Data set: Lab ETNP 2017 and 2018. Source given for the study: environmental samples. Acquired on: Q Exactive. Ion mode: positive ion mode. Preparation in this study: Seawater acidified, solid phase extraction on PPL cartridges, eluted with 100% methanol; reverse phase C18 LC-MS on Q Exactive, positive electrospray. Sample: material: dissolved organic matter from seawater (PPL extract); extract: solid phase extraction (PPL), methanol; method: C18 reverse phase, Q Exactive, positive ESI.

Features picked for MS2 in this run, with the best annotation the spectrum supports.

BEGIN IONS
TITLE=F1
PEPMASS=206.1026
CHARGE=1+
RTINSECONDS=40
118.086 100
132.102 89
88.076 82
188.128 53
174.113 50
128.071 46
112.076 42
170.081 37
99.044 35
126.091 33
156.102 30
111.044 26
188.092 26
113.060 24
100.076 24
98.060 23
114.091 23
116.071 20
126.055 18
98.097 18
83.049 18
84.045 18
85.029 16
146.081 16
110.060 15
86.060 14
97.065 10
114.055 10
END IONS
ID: The ion is C8H16NO5+.
Peaks:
83.049: C5H7O+ (C3H9NO4 lost)
84.045: C4H6NO+ (C4H10O4 lost)
85.029: C4H5O2+ (C4H11NO3 lost)
86.060: C4H8NO+ (C4H8O4 lost)
88.076: C4H10NO+ (C4H6O4 lost)
97.065: C6H9O+ (C2H7NO4 lost)
98.060: C5H8NO+ (C3H8O4 lost)
98.097: C6H12N+ (C2H4O5 lost)
99.044: C5H7O2+ (C3H9NO3 lost)
100.076: C5H10NO+ (C3H6O4 lost)
110.060: C6H8NO+ (C2H8O4 lost)
111.044: C6H7O2+ (C2H9NO3 lost)
112.076: C6H10NO+ (C2H6O4 lost)
113.060: C6H9O2+ (C2H7NO3 lost)
114.055: C5H8NO2+ (C3H8O3 lost)
114.091: C6H12NO+ (C2H4O4 lost)
116.071: C5H10NO2+ (C3H6O3 lost)
118.086: C5H12NO2+ (C3H4O3 lost)
126.055: C6H8NO2+ (C2H8O3 lost)
126.091: C7H12NO+ (CH4O4 lost)
128.071: C6H10NO2+ (C2H6O3 lost)
132.102: C6H14NO2+ (C2H2O3 lost)
146.081: C6H12NO3+ (C2H4O2 lost)
170.081: C8H12NO3+ (2 H2O lost)
188.092: C8H14NO4+ (H2O lost)

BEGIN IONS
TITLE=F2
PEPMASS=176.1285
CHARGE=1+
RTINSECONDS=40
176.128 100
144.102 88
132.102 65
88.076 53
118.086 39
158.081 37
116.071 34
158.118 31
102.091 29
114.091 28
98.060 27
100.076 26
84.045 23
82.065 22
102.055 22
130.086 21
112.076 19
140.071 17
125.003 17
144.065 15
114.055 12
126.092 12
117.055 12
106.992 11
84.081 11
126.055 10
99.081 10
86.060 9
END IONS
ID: Likely formula C8H17NO3 ([M+H]+, ion C8H18NO3+).
Peaks:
82.065: C5H8N+ (C3H10O3 lost)
84.045: C4H6NO+ (C4H12O2 lost)
84.081: C5H10N+ (C3H8O3 lost)
86.060: C4H8NO+ (C4H10O2 lost)
88.076: C4H10NO+ (C4H8O2 lost)
98.060: C5H8NO+ (C3H10O2 lost)
99.081: C6H11O+ (C2H7NO2 lost)
100.076: C5H10NO+ (C3H8O2 lost)
102.055: C4H8NO2+ (C4H10O lost)
102.091: C5H12NO+ (C3H6O2 lost)
112.076: C6H10NO+ (C2H8O2 lost)
114.055: C5H8NO2+ (C3H10O lost)
114.091: C6H12NO+ (C2H6O2 lost)
116.071: C5H10NO2+ (C3H8O lost)
117.055: C5H9O3+ (C3H9N lost)
118.086: C5H12NO2+ (C3H6O lost)
126.092: C7H12NO+ (CH6O2 lost)
130.086: C6H12NO2+ (C2H6O lost)
132.102: C6H14NO2+ (C2H4O lost)
144.102: C7H14NO2+ (CH4O lost)
158.118: C8H16NO2+ (H2O lost)
176.128: precursor

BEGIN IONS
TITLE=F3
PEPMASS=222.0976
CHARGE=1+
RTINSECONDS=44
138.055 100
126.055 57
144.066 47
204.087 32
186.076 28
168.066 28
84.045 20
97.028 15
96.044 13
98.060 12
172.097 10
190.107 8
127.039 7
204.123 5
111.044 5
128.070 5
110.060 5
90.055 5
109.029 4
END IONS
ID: C8H15NO6, seen as [M+H]+. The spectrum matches N-acetylglucosamine, CC(O)=NC1C(O)OC(CO)C(O)C1O (MSI level 2). The spectrum does not separate it from N-Acetyl-D-Mannosamine (CC(=O)NC(C=O)C(O)C(O)C(O)CO).
Peaks:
84.045: C4H6NO+ (C4H10O5 lost)
96.044: C5H6NO+ (C3H10O5 lost)
97.028: C5H5O2+ (C3H11NO4 lost)
98.060: C5H8NO+ (C3H8O5 lost)
109.029: C6H5O2+ (C2H11NO4 lost)
126.055: C6H8NO2+ (C2H8O4 lost)
127.039: C6H7O3+ (C2H9NO3 lost)
138.055: C7H8NO2+ (CH8O4 lost)
144.066: C6H10NO3+ (C2H6O3 lost)
168.066: C8H10NO3+ (3 H2O lost)
186.076: C8H12NO4+ (2 H2O lost)
204.087: C8H14NO5+ (H2O lost)

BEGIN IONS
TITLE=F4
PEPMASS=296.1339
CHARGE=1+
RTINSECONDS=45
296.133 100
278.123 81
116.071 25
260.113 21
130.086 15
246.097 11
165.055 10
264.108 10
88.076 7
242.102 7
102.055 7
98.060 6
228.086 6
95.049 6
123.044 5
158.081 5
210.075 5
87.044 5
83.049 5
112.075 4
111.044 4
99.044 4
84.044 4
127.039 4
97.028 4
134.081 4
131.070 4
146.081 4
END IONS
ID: Likely formula C11H21NO8 ([M+H]+, ion C11H22NO8+).
Peaks:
83.049: C5H7O+
84.044: C4H6NO+
87.044: C4H7O2+
88.076: C4H10NO+
95.049: C6H7O+
97.028: C5H5O2+ (C6H17NO6 lost)
98.060: C5H8NO+ (C6H14O7 lost)
99.044: C5H7O2+ (C6H15NO6 lost)
102.055: C4H8NO2+ (C7H14O6 lost)
111.044: C6H7O2+ (C5H15NO6 lost)
112.075: C6H10NO+ (C5H12O7 lost)
116.071: C5H10NO2+ (C6H12O6 lost)
123.044: C7H7O2+ (C4H15NO6 lost)
127.039: C6H7O3+ (C5H15NO5 lost)
130.086: C6H12NO2+ (C5H10O6 lost)
131.070: C6H11O3+ (C5H11NO5 lost)
134.081: C5H12NO3+ (C6H10O5 lost)
146.081: C6H12NO3+ (C5H10O5 lost)
158.081: C7H12NO3+ (C4H10O5 lost)
165.055: C9H9O3+ (C2H13NO5 lost)
210.075: C10H12NO4+ (CH10O4 lost)
228.086: C10H14NO5+ (CH8O3 lost)
242.102: C11H16NO5+ (3 H2O lost)
246.097: C10H16NO6+ (CH6O2 lost)
260.113: C11H18NO6+ (2 H2O lost)
264.108: C10H18NO7+ (CH4O lost)
278.123: C11H20NO7+ (H2O lost)
296.133: precursor

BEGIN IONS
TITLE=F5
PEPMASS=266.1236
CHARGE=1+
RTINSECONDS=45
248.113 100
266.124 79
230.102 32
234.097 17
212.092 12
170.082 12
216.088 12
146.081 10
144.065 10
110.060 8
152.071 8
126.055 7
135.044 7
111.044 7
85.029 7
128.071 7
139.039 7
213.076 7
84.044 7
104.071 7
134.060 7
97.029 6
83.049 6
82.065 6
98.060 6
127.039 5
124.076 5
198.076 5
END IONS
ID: Likely formula C10H19NO7 ([M+H]+, ion C10H20NO7+).
Peaks:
82.065: C5H8N+ (C5H12O7 lost)
83.049: C5H7O+ (C5H13NO6 lost)
84.044: C4H6NO+ (C6H14O6 lost)
85.029: C4H5O2+ (C6H15NO5 lost)
97.029: C5H5O2+ (C5H15NO5 lost)
98.060: C5H8NO+ (C5H12O6 lost)
104.071: C4H10NO2+ (C6H10O5 lost)
110.060: C6H8NO+ (C4H12O6 lost)
111.044: C6H7O2+ (C4H13NO5 lost)
124.076: C7H10NO+ (C3H10O6 lost)
126.055: C6H8NO2+ (C4H12O5 lost)
127.039: C6H7O3+ (C4H13NO4 lost)
128.071: C6H10NO2+ (C4H10O5 lost)
134.060: C8H8NO+ (C2H12O6 lost)
135.044: C8H7O2+ (C2H13NO5 lost)
139.039: C7H7O3+ (C3H13NO4 lost)
144.065: C6H10NO3+ (C4H10O4 lost)
146.081: C6H12NO3+ (C4H8O4 lost)
152.071: C8H10NO2+ (C2H10O5 lost)
170.082: C8H12NO3+ (C2H8O4 lost)
198.076: C9H12NO4+ (CH8O3 lost)
212.092: C10H14NO4+ (3 H2O lost)
213.076: C10H13O5+ (2 H2O + NH3 lost)
216.088: C9H14NO5+ (CH6O2 lost)
230.102: C10H16NO5+ (2 H2O lost)
234.097: C9H16NO6+ (CH4O lost)
248.113: C10H18NO6+ (H2O lost)
266.124: precursor

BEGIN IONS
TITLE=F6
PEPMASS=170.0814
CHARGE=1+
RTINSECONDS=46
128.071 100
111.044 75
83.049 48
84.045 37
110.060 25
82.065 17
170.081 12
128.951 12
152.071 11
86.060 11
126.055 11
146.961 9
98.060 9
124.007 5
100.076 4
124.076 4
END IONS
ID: The ion is C8H12NO3+.
Peaks:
82.065: C5H8N+ (C3H4O3 lost)
83.049: C5H7O+ (C3H5NO2 lost)
84.045: C4H6NO+ (C4H6O2 lost)
86.060: C4H8NO+ (C4H4O2 lost)
98.060: C5H8NO+ (C3H4O2 lost)
100.076: C5H10NO+ (C3H2O2 lost)
110.060: C6H8NO+ (C2H4O2 lost)
111.044: C6H7O2+ (C2H5NO lost)
124.076: C7H10NO+ (CH2O2 lost)
126.055: C6H8NO2+ (C2H4O lost)
128.071: C6H10NO2+ (C2H2O lost)
152.071: C8H10NO2+ (H2O lost)
170.081: precursor

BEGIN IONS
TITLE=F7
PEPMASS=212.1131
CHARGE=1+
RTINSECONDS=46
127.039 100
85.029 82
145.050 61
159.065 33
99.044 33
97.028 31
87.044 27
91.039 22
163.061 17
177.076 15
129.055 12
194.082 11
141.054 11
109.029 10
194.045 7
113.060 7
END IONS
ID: Likely formula C7H14O6 ([M+NH4]+, ion C7H18NO6+).
Peaks:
85.029: C4H5O2+ (C3H13NO4 lost)
87.044: C4H7O2+ (C3H11NO4 lost)
91.039: C3H7O3+ (C4H11NO3 lost)
97.028: C5H5O2+ (C2H13NO4 lost)
99.044: C5H7O2+ (C2H11NO4 lost)
109.029: C6H5O2+ (CH13NO4 lost)
113.060: C6H9O2+ (CH9NO4 lost)
127.039: C6H7O3+ (CH11NO3 lost)
129.055: C6H9O3+ (CH9NO3 lost)
141.054: C7H9O3+ (H9NO3 lost)
145.050: C6H9O4+ (CH9NO2 lost)
159.065: C7H11O4+ (2 H2O + NH3 lost)
163.061: C6H11O5+ (CH7NO lost)
177.076: C7H13O5+ (H2O + NH3 lost)

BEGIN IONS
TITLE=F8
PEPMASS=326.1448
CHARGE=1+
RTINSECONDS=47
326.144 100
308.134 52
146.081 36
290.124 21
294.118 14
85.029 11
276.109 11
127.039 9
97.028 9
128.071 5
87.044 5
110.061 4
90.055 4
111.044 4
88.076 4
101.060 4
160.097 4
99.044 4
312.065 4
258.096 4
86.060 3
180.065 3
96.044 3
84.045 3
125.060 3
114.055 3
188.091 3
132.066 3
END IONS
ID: Likely formula C12H23NO9 ([M+H]+, ion C12H24NO9+). Likely class: Organooxygen compounds.
Peaks:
84.045: C4H6NO+
85.029: C4H5O2+
86.060: C4H8NO+
87.044: C4H7O2+
88.076: C4H10NO+
90.055: C3H8NO2+
96.044: C5H6NO+
97.028: C5H5O2+
99.044: C5H7O2+
101.060: C5H9O2+
110.061: C6H8NO+
111.044: C6H7O2+
114.055: C5H8NO2+
125.060: C7H9O2+
127.039: C6H7O3+ (C6H17NO6 lost)
128.071: C6H10NO2+ (C6H14O7 lost)
132.066: C5H10NO3+ (C7H14O6 lost)
146.081: C6H12NO3+ (C6H12O6 lost)
160.097: C7H14NO3+ (C5H10O6 lost)
180.065: C9H10NO3+ (C3H14O6 lost)
188.091: C8H14NO4+ (C4H10O5 lost)
258.096: C11H16NO6+ (CH8O3 lost)
276.109: C11H18NO7+ (CH6O2 lost)
290.124: C12H20NO7+ (2 H2O lost)
294.118: C11H20NO8+ (CH4O lost)
308.134: C12H22NO8+ (H2O lost)
326.144: precursor

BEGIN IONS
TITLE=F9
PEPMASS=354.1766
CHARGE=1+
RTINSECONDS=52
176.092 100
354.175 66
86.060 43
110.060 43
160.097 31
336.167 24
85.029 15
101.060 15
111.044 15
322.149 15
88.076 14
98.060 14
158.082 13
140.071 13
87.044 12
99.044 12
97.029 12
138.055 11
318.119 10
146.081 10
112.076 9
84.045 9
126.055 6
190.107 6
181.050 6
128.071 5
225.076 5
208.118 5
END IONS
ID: The ion is C14H28NO9+.
Peaks:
84.045: C4H6NO+
85.029: C4H5O2+
86.060: C4H8NO+
87.044: C4H7O2+
88.076: C4H10NO+
97.029: C5H5O2+
98.060: C5H8NO+
99.044: C5H7O2+
101.060: C5H9O2+
110.060: C6H8NO+
111.044: C6H7O2+
112.076: C6H10NO+
126.055: C6H8NO2+
128.071: C6H10NO2+
138.055: C7H8NO2+
140.071: C7H10NO2+
146.081: C6H12NO3+
158.082: C7H12NO3+ (C7H16O6 lost)
160.097: C7H14NO3+ (C7H14O6 lost)
176.092: C7H14NO4+ (C7H14O5 lost)
181.050: C9H9O4+ (C5H19NO5 lost)
190.107: C8H16NO4+ (C6H12O5 lost)
208.118: C8H18NO5+ (C6H10O4 lost)
225.076: C11H13O5+ (C3H15NO4 lost)
322.149: C13H24NO8+ (CH4O lost)
336.167: C14H26NO8+ (H2O lost)
354.175: precursor

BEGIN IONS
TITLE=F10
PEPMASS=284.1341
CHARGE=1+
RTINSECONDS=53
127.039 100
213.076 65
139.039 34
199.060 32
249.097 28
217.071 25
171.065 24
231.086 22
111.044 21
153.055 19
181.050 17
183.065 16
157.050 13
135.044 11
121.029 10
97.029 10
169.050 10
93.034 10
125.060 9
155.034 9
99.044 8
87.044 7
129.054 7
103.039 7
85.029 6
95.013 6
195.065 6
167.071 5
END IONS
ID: Likely formula C10H18O8 ([M+NH4]+, ion C10H22NO8+).
Peaks:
85.029: C4H5O2+ (C6H17NO6 lost)
87.044: C4H7O2+ (C6H15NO6 lost)
93.034: C6H5O+ (C4H17NO7 lost)
95.013: C5H3O2+ (C5H19NO6 lost)
97.029: C5H5O2+ (C5H17NO6 lost)
99.044: C5H7O2+ (C5H15NO6 lost)
103.039: C4H7O3+ (C6H15NO5 lost)
111.044: C6H7O2+ (C4H15NO6 lost)
121.029: C7H5O2+ (C3H17NO6 lost)
125.060: C7H9O2+ (C3H13NO6 lost)
127.039: C6H7O3+ (C4H15NO5 lost)
129.054: C6H9O3+ (C4H13NO5 lost)
135.044: C8H7O2+ (C2H15NO6 lost)
139.039: C7H7O3+ (C3H15NO5 lost)
153.055: C8H9O3+ (C2H13NO5 lost)
155.034: C7H7O4+ (C3H15NO4 lost)
157.050: C7H9O4+ (C3H13NO4 lost)
167.071: C9H11O3+ (CH11NO5 lost)
169.050: C8H9O4+ (C2H13NO4 lost)
171.065: C8H11O4+ (C2H11NO4 lost)
181.050: C9H9O4+ (CH13NO4 lost)
183.065: C9H11O4+ (CH11NO4 lost)
195.065: C10H11O4+ (H11NO4 lost)
199.060: C9H11O5+ (CH11NO3 lost)
213.076: C10H13O5+ (H9NO3 lost)
217.071: C9H13O6+ (CH9NO2 lost)
231.086: C10H15O6+ (2 H2O + NH3 lost)
249.097: C10H17O7+ (H2O + NH3 lost)

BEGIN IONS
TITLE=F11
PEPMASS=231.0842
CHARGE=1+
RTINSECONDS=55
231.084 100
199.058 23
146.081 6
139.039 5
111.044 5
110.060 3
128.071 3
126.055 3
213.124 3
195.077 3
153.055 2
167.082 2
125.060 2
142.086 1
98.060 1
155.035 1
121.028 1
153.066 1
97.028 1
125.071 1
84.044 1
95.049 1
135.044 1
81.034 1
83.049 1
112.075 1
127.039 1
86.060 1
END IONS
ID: Likely formula C8H16O6 ([M+Na]+, ion C8H16NaO6+).
Peaks:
81.034: C5H5O+ (C3H11NaO5 lost)
83.049: C5H7O+ (C3H9NaO5 lost)
95.049: C6H7O+ (C2H9NaO5 lost)
97.028: C5H5O2+ (C3H11NaO4 lost)
111.044: C6H7O2+ (C2H9NaO4 lost)
121.028: C7H5O2+ (CH11NaO4 lost)
125.060: C7H9O2+ (CH7NaO4 lost)
127.039: C6H7O3+ (C2H9NaO3 lost)
135.044: C8H7O2+ (H9NaO4 lost)
139.039: C7H7O3+ (CH9NaO3 lost)
153.055: C8H9O3+ (H7NaO3 lost)
199.058: C7H12NaO5+ (CH4O lost)
231.084: precursor

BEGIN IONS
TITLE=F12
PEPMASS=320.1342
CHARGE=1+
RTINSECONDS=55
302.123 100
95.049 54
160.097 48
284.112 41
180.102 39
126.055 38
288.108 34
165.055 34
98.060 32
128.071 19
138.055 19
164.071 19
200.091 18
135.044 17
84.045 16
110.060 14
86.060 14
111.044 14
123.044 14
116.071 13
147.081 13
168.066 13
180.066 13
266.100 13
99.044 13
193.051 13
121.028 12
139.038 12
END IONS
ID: The ion is C13H22NO8+.
Peaks:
84.045: C4H6NO+
86.060: C4H8NO+
95.049: C6H7O+
98.060: C5H8NO+
99.044: C5H7O2+
110.060: C6H8NO+
111.044: C6H7O2+
116.071: C5H10NO2+
121.028: C7H5O2+ (C6H17NO6 lost)
123.044: C7H7O2+ (C6H15NO6 lost)
126.055: C6H8NO2+ (C7H14O6 lost)
128.071: C6H10NO2+ (C7H12O6 lost)
135.044: C8H7O2+ (C5H15NO6 lost)
138.055: C7H8NO2+ (C6H14O6 lost)
139.038: C7H7O3+ (C6H15NO5 lost)
147.081: C10H11O+ (C3H11NO7 lost)
160.097: C7H14NO3+ (C6H8O5 lost)
164.071: C9H10NO2+ (C4H12O6 lost)
165.055: C9H9O3+ (C4H13NO5 lost)
168.066: C8H10NO3+ (C5H12O5 lost)
180.102: C10H14NO2+ (C3H8O6 lost)
200.091: C9H14NO4+ (C4H8O4 lost)
284.112: C13H18NO6+ (2 H2O lost)
288.108: C12H18NO7+ (CH4O lost)
302.123: C13H20NO7+ (H2O lost)

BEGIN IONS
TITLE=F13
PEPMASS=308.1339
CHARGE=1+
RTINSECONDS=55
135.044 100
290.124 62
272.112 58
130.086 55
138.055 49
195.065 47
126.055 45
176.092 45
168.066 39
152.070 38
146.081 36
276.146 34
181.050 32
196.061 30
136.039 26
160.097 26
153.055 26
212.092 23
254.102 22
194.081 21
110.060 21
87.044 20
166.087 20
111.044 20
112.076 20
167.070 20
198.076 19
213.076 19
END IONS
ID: Likely formula C12H21NO8 ([M+H]+, ion C12H22NO8+).
Peaks:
87.044: C4H7O2+
110.060: C6H8NO+ (C6H14O7 lost)
111.044: C6H7O2+ (C6H15NO6 lost)
112.076: C6H10NO+ (C6H12O7 lost)
126.055: C6H8NO2+ (C6H14O6 lost)
130.086: C6H12NO2+ (C6H10O6 lost)
135.044: C8H7O2+ (C4H15NO6 lost)
136.039: C7H6NO2+ (C5H16O6 lost)
138.055: C7H8NO2+ (C5H14O6 lost)
146.081: C6H12NO3+ (C6H10O5 lost)
152.070: C8H10NO2+ (C4H12O6 lost)
153.055: C8H9O3+ (C4H13NO5 lost)
160.097: C7H14NO3+ (C5H8O5 lost)
166.087: C9H12NO2+ (C3H10O6 lost)
167.070: C9H11O3+ (C3H11NO5 lost)
168.066: C8H10NO3+ (C4H12O5 lost)
176.092: C7H14NO4+ (C5H8O4 lost)
181.050: C9H9O4+ (C3H13NO4 lost)
194.081: C10H12NO3+ (C2H10O5 lost)
195.065: C10H11O4+ (C2H11NO4 lost)
196.061: C9H10NO4+ (C3H12O4 lost)
198.076: C9H12NO4+ (C3H10O4 lost)
212.092: C10H14NO4+ (C2H8O4 lost)
213.076: C10H13O5+ (C2H9NO3 lost)
254.102: C12H16NO5+ (3 H2O lost)
272.112: C12H18NO6+ (2 H2O lost)
290.124: C12H20NO7+ (H2O lost)

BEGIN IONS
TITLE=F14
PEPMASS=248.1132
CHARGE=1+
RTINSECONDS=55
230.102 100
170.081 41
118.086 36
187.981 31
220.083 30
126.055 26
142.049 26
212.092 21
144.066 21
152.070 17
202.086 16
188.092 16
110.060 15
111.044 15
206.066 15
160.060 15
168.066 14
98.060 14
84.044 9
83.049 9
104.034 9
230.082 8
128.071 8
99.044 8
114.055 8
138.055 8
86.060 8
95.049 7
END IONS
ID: The ion is C10H18NO6+.
Peaks:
83.049: C5H7O+ (C5H11NO5 lost)
84.044: C4H6NO+ (C6H12O5 lost)
86.060: C4H8NO+ (C6H10O5 lost)
95.049: C6H7O+ (C4H11NO5 lost)
98.060: C5H8NO+ (C5H10O5 lost)
99.044: C5H7O2+ (C5H11NO4 lost)
104.034: C3H6NO3+ (C7H12O3 lost)
110.060: C6H8NO+ (C4H10O5 lost)
111.044: C6H7O2+ (C4H11NO4 lost)
114.055: C5H8NO2+ (C5H10O4 lost)
118.086: C5H12NO2+ (C5H6O4 lost)
126.055: C6H8NO2+ (C4H10O4 lost)
128.071: C6H10NO2+ (C4H8O4 lost)
138.055: C7H8NO2+ (C3H10O4 lost)
142.049: C6H8NO3+ (C4H10O3 lost)
144.066: C6H10NO3+ (C4H8O3 lost)
152.070: C8H10NO2+ (C2H8O4 lost)
160.060: C6H10NO4+ (C4H8O2 lost)
168.066: C8H10NO3+ (C2H8O3 lost)
170.081: C8H12NO3+ (C2H6O3 lost)
188.092: C8H14NO4+ (C2H4O2 lost)
206.066: C7H12NO6+ (C3H6 lost)
212.092: C10H14NO4+ (2 H2O lost)
230.102: C10H16NO5+ (H2O lost)

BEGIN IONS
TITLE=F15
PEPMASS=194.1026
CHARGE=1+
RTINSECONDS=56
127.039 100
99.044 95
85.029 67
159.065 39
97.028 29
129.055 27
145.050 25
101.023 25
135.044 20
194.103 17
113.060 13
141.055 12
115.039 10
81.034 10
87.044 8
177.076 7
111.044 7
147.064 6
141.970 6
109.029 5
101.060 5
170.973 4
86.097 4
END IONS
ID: Likely formula C7H12O5 ([M+NH4]+, ion C7H16NO5+).
Peaks:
81.034: C5H5O+ (C2H11NO4 lost)
85.029: C4H5O2+ (C3H11NO3 lost)
87.044: C4H7O2+ (C3H9NO3 lost)
97.028: C5H5O2+ (C2H11NO3 lost)
99.044: C5H7O2+ (C2H9NO3 lost)
101.023: C4H5O3+ (C3H11NO2 lost)
101.060: C5H9O2+ (C2H7NO3 lost)
109.029: C6H5O2+ (CH11NO3 lost)
111.044: C6H7O2+ (CH9NO3 lost)
113.060: C6H9O2+ (CH7NO3 lost)
115.039: C5H7O3+ (C2H9NO2 lost)
127.039: C6H7O3+ (CH9NO2 lost)
129.055: C6H9O3+ (CH7NO2 lost)
141.055: C7H9O3+ (2 H2O + NH3 lost)
145.050: C6H9O4+ (CH7NO lost)
159.065: C7H11O4+ (H2O + NH3 lost)
177.076: C7H13O5+ (NH3 lost)
194.103: precursor

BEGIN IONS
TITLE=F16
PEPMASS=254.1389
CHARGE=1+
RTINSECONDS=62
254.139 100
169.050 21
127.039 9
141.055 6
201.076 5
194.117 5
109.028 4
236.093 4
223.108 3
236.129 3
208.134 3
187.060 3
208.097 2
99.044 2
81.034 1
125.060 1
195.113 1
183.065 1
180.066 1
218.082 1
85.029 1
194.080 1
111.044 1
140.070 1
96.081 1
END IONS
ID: The ion is C13H20NO4+.
Peaks:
81.034: C5H5O+ (C8H15NO3 lost)
85.029: C4H5O2+ (C9H15NO2 lost)
96.081: C6H10N+ (C7H10O4 lost)
99.044: C5H7O2+ (C8H13NO2 lost)
109.028: C6H5O2+ (C7H15NO2 lost)
111.044: C6H7O2+ (C7H13NO2 lost)
125.060: C7H9O2+ (C6H11NO2 lost)
127.039: C6H7O3+ (C7H13NO lost)
140.070: C7H10NO2+ (C6H10O2 lost)
141.055: C7H9O3+ (C6H11NO lost)
169.050: C8H9O4+ (C5H11N lost)
180.066: C9H10NO3+ (C4H10O lost)
183.065: C9H11O4+ (C4H9N lost)
194.117: C11H16NO2+ (C2H4O2 lost)
208.097: C11H14NO3+ (C2H6O lost)
208.134: C12H18NO2+ (CH2O2 lost)
236.129: C13H18NO3+ (H2O lost)
254.139: precursor

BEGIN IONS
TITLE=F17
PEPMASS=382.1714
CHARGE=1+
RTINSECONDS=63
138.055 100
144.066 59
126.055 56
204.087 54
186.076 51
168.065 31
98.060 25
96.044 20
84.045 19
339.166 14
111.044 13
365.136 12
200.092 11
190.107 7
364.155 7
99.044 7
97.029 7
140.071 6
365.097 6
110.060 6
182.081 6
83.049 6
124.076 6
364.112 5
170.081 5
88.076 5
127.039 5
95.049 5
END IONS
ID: Likely formula C15H27NO10 ([M+H]+, ion C15H28NO10+).
Peaks:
83.049: C5H7O+
84.045: C4H6NO+
88.076: C4H10NO+
95.049: C6H7O+
96.044: C5H6NO+
97.029: C5H5O2+
98.060: C5H8NO+
99.044: C5H7O2+
110.060: C6H8NO+
111.044: C6H7O2+
124.076: C7H10NO+
126.055: C6H8NO2+
127.039: C6H7O3+
138.055: C7H8NO2+
140.071: C7H10NO2+
144.066: C6H10NO3+
168.065: C8H10NO3+
170.081: C8H12NO3+
182.081: C9H12NO3+
186.076: C8H12NO4+ (C7H16O6 lost)
190.107: C8H16NO4+ (C7H12O6 lost)
200.092: C9H14NO4+ (C6H14O6 lost)
204.087: C8H14NO5+ (C7H14O5 lost)
339.166: C14H27O9+ (HNCO lost)

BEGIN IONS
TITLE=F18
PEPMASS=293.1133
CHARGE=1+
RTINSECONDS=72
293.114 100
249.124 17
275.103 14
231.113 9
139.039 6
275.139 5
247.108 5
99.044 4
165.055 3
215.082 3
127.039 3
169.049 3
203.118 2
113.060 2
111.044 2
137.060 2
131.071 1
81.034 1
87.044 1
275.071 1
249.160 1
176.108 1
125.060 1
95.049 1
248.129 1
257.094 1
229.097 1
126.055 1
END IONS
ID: The ion is C14H17N2O5+.
Peaks:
81.034: C5H5O+
87.044: C4H7O2+
95.049: C6H7O+ (C8H10N2O4 lost)
99.044: C5H7O2+ (C9H10N2O3 lost)
111.044: C6H7O2+ (C8H10N2O3 lost)
113.060: C6H9O2+ (C8H8N2O3 lost)
125.060: C7H9O2+ (C7H8N2O3 lost)
126.055: C6H8NO2+ (C8H9NO3 lost)
127.039: C6H7O3+ (C8H10N2O2 lost)
131.071: C6H11O3+ (C8H6N2O2 lost)
137.060: C8H9O2+ (C6H8N2O3 lost)
139.039: C7H7O3+ (C7H10N2O2 lost)
165.055: C9H9O3+ (C5H8N2O2 lost)
169.049: C8H9O4+ (C6H8N2O lost)
176.108: C11H14NO+ (C3H3NO4 lost)
203.118: C12H15N2O+ (C2H2O4 lost)
215.082: C12H11N2O2+ (C2H6O3 lost)
229.097: C13H13N2O2+ (CH2O2 + H2O lost)
231.113: C13H15N2O2+ (CH2O3 lost)
247.108: C13H15N2O3+ (CH2O2 lost)
249.124: C13H17N2O3+ (CO2 lost)
275.103: C14H15N2O4+ (H2O lost)
293.114: precursor

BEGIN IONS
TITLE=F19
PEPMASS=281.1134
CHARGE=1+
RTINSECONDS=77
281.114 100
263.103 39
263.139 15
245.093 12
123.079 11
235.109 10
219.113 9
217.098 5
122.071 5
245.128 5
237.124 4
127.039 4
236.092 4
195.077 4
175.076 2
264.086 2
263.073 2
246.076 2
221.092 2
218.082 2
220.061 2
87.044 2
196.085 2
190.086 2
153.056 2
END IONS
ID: The ion is C13H17N2O5+.
Peaks:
87.044: C4H7O2+ (C9H10N2O3 lost)
127.039: C6H7O3+ (C7H10N2O2 lost)
175.076: C11H11O2+ (C2H6N2O3 lost)
190.086: C11H12NO2+ (C2H5NO3 lost)
195.077: C9H11N2O3+ (C4H6O2 lost)
217.098: C12H13N2O2+ (CH2O2 + H2O lost)
218.082: C12H12NO3+ (CH5NO2 lost)
219.113: C12H15N2O2+ (CH2O3 lost)
220.061: C11H10NO4+ (C2H7NO lost)
221.092: C11H13N2O3+ (C2H4O2 lost)
235.109: C12H15N2O3+ (CH2O2 lost)
236.092: C12H14NO4+ (CH3NO lost)
237.124: C12H17N2O3+ (CO2 lost)
245.093: C13H13N2O3+ (2 H2O lost)
246.076: C13H12NO4+ (H2O + NH3 lost)
263.103: C13H15N2O4+ (H2O lost)
264.086: C13H14NO5+ (NH3 lost)
281.114: precursor

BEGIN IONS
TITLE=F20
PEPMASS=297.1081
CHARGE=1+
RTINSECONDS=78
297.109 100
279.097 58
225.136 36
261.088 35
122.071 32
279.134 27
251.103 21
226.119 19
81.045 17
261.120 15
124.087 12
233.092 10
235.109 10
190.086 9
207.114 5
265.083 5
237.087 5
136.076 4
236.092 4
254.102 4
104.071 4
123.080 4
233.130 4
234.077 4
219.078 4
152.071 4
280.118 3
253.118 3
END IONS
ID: The ion is C13H17N2O6+.
Peaks:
81.045: C4H5N2+
104.071: C4H10NO2+ (C9H7NO4 lost)
123.080: C8H11O+ (C5H6N2O5 lost)
136.076: C8H10NO+ (C5H7NO5 lost)
152.071: C8H10NO2+ (C5H7NO4 lost)
190.086: C11H12NO2+ (C2H5NO4 lost)
207.114: C11H15N2O2+ (C2H2O4 lost)
233.092: C12H13N2O3+ (CH2O2 + H2O lost)
234.077: C12H12NO4+ (CH5NO2 lost)
235.109: C12H15N2O3+ (CH2O3 lost)
236.092: C12H14NO4+ (CH3NO2 lost)
237.087: C11H13N2O4+ (C2H4O2 lost)
251.103: C12H15N2O4+ (CH2O2 lost)
253.118: C12H17N2O4+ (CO2 lost)
254.102: C12H16NO5+ (HNCO lost)
261.088: C13H13N2O4+ (2 H2O lost)
279.097: C13H15N2O5+ (H2O lost)
297.109: precursor

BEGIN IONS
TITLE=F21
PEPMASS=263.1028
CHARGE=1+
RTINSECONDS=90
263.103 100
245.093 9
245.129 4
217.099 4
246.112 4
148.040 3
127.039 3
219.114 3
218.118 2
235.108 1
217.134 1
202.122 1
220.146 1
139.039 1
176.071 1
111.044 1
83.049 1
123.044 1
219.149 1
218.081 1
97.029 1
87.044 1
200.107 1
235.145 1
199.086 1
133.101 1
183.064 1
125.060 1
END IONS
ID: The ion is C13H15N2O4+.
Peaks:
83.049: C5H7O+ (C8H8N2O3 lost)
87.044: C4H7O2+ (C9H8N2O2 lost)
97.029: C5H5O2+ (C8H10N2O2 lost)
111.044: C6H7O2+ (C7H8N2O2 lost)
123.044: C7H7O2+ (C6H8N2O2 lost)
125.060: C7H9O2+ (C6H6N2O2 lost)
127.039: C6H7O3+ (C7H8N2O lost)
133.101: C10H13+ (C3H2N2O4 lost)
139.039: C7H7O3+ (C6H8N2O lost)
148.040: C8H6NO2+ (C5H9NO2 lost)
176.071: C10H10NO2+ (C3H5NO2 lost)
183.064: C9H11O4+ (C4H4N2 lost)
199.086: C12H11N2O+ (CH2O2 + H2O lost)
218.081: C12H12NO3+ (CH3NO lost)
219.114: C12H15N2O2+ (CO2 lost)
235.108: C12H15N2O3+ (CO lost)
245.093: C13H13N2O3+ (H2O lost)
263.103: precursor

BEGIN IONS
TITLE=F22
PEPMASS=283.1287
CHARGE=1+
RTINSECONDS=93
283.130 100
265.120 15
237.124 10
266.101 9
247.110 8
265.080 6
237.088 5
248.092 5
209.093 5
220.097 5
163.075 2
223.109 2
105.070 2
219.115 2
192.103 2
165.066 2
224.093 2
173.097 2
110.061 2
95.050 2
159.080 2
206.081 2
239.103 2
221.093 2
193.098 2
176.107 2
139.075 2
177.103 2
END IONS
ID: The ion is C13H19N2O5+.
Peaks:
95.050: C6H7O+ (C7H12N2O4 lost)
105.070: C8H9+ (C5H10N2O5 lost)
110.061: C6H8NO+ (C7H11NO4 lost)
139.075: C8H11O2+ (C5H8N2O3 lost)
159.080: C11H11O+ (C2H8N2O4 lost)
163.075: C10H11O2+ (C3H8N2O3 lost)
165.066: C8H9N2O2+ (C5H10O3 lost)
173.097: C12H13O+ (CH6N2O4 lost)
176.107: C11H14NO+ (C2H5NO4 lost)
177.103: C10H13N2O+ (C3H6O4 lost)
192.103: C11H14NO2+ (C2H5NO3 lost)
193.098: C10H13N2O2+ (C3H6O3 lost)
206.081: C11H12NO3+ (C2H7NO2 lost)
209.093: C10H13N2O3+ (C3H6O2 lost)
220.097: C12H14NO3+ (CH5NO2 lost)
223.109: C11H15N2O3+ (C2H4O2 lost)
237.088: C11H13N2O4+ (C2H6O lost)
237.124: C12H17N2O3+ (CH2O2 lost)
239.103: C11H15N2O4+ (C2H4O lost)
248.092: C13H14NO4+ (H2O + NH3 lost)
265.120: C13H17N2O4+ (H2O lost)
283.130: precursor
